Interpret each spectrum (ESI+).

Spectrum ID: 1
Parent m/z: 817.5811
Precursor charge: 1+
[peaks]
245.154:2.5
337.252:4.7 C24H33O+
355.264:100.0 C24H35O2+
356.267:27.5
357.268:3.6
373.273:59.5 C24H37O3+
374.276:14.1
375.278:2.1
391.281:3.0
//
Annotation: Composition C48H81O10+; not identified further. RT = 6.8 min.
Candidates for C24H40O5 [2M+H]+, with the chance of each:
- cholic acid, CC(CCC(=O)O)C1CCC2C3C(O)CC4CC(O)CCC4(C)C3CC(O)C12C, p=30%
- not listed, p=70%

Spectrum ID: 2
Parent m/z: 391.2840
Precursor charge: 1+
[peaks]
105.070:19.4 C8H9+
145.101:21.1 C11H13+
147.117:23.9 C11H15+
161.134:22.8 C12H17+
173.133:19.8 C13H17+
207.136:16.9 C13H19O2+
213.163:49.1 C16H21+
259.167:17.5 C17H23O2+
355.262:100.0 C24H35O2+ (2 H2O lost)
356.264:27.5
//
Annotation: Composition C24H39O4+; not identified further. RT = 6.9 min

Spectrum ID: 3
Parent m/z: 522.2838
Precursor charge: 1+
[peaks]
148.004:100.0
149.999:25.7
175.120:15.9
184.071:18.4
397.269:27.3 C24H38NaO3+
398.280:16.4
486.267:67.7
487.269:19.8
504.281:37.6
505.267:34.4
//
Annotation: Composition C26H45NNaO6S+; not identified further. RT = 7.2 min.
Candidates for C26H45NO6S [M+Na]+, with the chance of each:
- Taurodeoxycholic acid, CC(CCC(=O)NCCS(=O)(=O)O)C1CCC2C3CCC4CC(O)CCC4(C)C3CC(O)C12C, p=28%
- not listed, p=72%

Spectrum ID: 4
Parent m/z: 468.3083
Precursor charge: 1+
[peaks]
104.106:22.6 C5H14NO+
124.999:6.7 C2H6O4P+
166.062:4.7 C5H13NO3P+
184.073:100.0 C5H15NO4P+
185.073:4.8
285.241:7.7 C17H33O3+
286.240:3.9
349.267:2.9
450.294:6.0 C22H45NO6P+ (H2O lost)
468.309:20.0 precursor
//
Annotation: lysophosphatidylcholine; LPC 14:0; C22H46NO7P; [M+H]+. RT = 7.9 min

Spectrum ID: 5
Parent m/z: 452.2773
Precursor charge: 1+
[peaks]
155.008:13.0
159.124:7.2
184.071:8.7
280.260:19.8
286.914:6.8
311.257:100.0 C19H35O3+
312.257:26.7
313.269:8.8
371.922:8.4
399.267:7.6
//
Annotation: Composition C21H43NO7P+; not identified further. RT = 8.1 min

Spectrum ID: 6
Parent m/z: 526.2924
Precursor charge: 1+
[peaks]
119.090:12.5
133.100:10.9 C10H13+
145.103:12.8 C11H13+
147.115:10.8 C11H15+
184.073:14.0 C5H15NO4P+
200.154:10.5
354.284:12.6
385.274:100.0 C25H37O3+
386.275:36.5
387.276:13.0
//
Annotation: Composition C27H45NO7P+; not identified further. Likely class: Glycerophospholipids. RT = 8.4 min

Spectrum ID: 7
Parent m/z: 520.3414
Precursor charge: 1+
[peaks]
104.108:15.6 C5H14NO+
125.000:5.4 C2H6O4P+
184.074:100.0
185.077:6.0
258.111:2.1
337.272:2.8
502.327:3.5
520.340:15.4 precursor
//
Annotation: lysophosphatidylcholine; LPC 18:2; C26H50NO7P; [M+H]+. Double-bond position and branching are not determined. RT = 8.5 min

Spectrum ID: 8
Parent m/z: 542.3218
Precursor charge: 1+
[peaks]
104.107:23.1 C5H14NO+
146.981:17.9 C2H5NaO4P+
184.073:22.3
337.274:13.2
338.279:3.8
439.221:2.5
483.248:100.0 C23H41NaO7P+ (C3H9N lost)
484.251:24.4
485.253:4.3
542.321:13.8 precursor
//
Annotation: Ion C26H50NNaO7P+, likely [M+Na]+ of C26H50NO7P; structure open. RT = 8.5 min

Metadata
Source: Mus musculus
Acquired on: maXis
Preparation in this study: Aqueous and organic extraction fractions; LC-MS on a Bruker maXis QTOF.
Extract: aqueous
Project: Mouse dataset
Tags: Mouse
Repository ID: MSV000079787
